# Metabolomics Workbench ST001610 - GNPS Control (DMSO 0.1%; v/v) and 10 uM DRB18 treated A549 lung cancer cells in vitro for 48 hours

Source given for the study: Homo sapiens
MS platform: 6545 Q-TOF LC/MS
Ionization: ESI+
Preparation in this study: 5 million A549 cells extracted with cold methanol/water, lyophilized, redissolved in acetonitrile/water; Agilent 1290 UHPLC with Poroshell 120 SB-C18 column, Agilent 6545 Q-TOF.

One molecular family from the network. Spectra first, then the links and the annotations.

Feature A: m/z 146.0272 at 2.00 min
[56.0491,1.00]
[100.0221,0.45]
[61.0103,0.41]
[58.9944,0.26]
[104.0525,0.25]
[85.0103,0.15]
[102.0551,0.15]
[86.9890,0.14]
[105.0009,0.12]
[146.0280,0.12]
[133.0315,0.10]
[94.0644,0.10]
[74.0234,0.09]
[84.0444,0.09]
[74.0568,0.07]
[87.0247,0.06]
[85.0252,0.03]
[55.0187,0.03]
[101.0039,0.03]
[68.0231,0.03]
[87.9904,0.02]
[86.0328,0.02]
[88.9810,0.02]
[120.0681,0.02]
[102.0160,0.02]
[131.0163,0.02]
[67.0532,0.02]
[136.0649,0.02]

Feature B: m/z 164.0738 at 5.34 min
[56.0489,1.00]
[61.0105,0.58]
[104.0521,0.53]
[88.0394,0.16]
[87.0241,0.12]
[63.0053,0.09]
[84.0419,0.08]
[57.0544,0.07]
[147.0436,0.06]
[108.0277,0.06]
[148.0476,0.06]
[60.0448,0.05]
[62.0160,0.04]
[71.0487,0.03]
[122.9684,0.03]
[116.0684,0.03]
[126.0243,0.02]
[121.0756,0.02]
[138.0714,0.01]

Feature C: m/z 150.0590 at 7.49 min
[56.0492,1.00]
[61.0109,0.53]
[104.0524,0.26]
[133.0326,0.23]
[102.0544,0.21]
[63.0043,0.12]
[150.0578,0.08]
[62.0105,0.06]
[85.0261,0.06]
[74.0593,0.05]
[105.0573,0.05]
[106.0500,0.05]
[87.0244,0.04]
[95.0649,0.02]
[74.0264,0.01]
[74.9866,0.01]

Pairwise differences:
B = C +CH2 (14.0149)
C = A +H4 (4.0318)

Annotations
C: C5H11NO2S, seen as [M+H]+. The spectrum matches Methionine, C(=O)(O)C(N)CCSC (MSI level 2). No standard was run, so an isomer is possible. Belongs to Organic acids and derivatives > Carboxylic acids and derivatives.
B: Tentative: Methionine methyl ester (C6H13NO2S, [M+H]+), COC(=O)C(N)CCSC, or a close isomer. Class: Carboxylic acids and derivatives.
A: Composition C5H8NO2S+; not identified further. (p = 0.99)
